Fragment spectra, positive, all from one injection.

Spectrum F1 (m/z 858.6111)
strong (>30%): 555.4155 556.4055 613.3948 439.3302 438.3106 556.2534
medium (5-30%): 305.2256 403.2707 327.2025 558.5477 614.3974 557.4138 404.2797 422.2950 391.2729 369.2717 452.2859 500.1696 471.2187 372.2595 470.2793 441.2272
C50H84NO10+; most likely C25H40O5 as [2M+NH4]+. No structure assigned. This ion alone may not settle the call. Eluted at 1122 s.
Peak assignments: m/z 613.3948 C33H57O10+; m/z 558.5477 C34H72NO4+; m/z 557.4138 C35H57O5+; m/z 556.4055 C27H58NO10+; m/z 470.2793 C35H36N+; m/z 452.2859 C21H42NO9+; m/z 441.2272 C26H33O6+; m/z 439.3302 C33H43+; m/z 404.2797 C24H38NO4+; m/z 305.2256 C23H29+

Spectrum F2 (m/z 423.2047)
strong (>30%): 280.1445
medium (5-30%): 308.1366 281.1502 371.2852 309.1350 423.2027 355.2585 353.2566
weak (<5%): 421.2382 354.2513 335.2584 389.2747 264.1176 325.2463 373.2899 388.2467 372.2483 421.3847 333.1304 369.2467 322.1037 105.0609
C23H27N4O4+; most likely C23H26N4O4 as [M+H]+. No structure assigned. Likely class: Carboxylic acids and derivatives. Eluted at 1139 s.
Peak assignments: m/z 423.2027 C23H27N4O4+ (precursor); m/z 308.1366 C18H18N3O2+ (C5H9NO2 lost); m/z 280.1445 C17H18N3O+ (C6H9NO3 lost)
Structure candidates for C23H26N4O4 [M+H]+, most likely first: 0.18 CCC(C)C(NC(=O)c1cc2c(cn1)[nH]c1ccccc12)C(=O)N1CCCC1C(=O)O; 0.15 CC(C)CC(NC(=O)c1cc2c(cn1)[nH]c1ccccc12)C(=O)N1CCCC1C(=O)O; 0.67 not listed

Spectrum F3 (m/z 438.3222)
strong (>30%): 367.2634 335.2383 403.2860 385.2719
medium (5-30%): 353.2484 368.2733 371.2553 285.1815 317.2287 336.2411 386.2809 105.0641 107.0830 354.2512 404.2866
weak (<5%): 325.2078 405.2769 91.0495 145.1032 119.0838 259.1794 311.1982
C25H44NO5+; most likely C25H40O5 as [M+NH4]+. No structure assigned. Eluted at 1121 s.
Peak assignments: m/z 403.2860 C25H39O4+ (H2O + NH3 lost); m/z 385.2719 C25H37O3+ (2 H2O + NH3 lost); m/z 371.2553 C24H35O3+ (CH9NO2 lost); m/z 367.2634 C25H35O2+ (H9NO3 lost); m/z 353.2484 C24H33O2+ (CH11NO3 lost); m/z 335.2383 C24H31O+ (CH13NO4 lost); m/z 317.2287 C17H33O5+ (C8H11N lost)
Structure candidates for C25H40O5 [M+NH4]+, most likely first: 0.43 COC(=O)CCC(C)C1CCC2C3C(=O)CC4CC(O)CCC4(C)C3CC(O)C12C; 0.57 not listed

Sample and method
Species: Streptomyces
Acquired on: micrOTOF-Q II
Preparation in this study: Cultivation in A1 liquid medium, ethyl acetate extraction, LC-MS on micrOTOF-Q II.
Medium: A1 liquid medium
Strain: BRB-033
Extract: ethyl acetate
Method: micrOTOF-Q II
Material: bacterial culture extract
Title: Marine Bacteria from Sao / Brazil
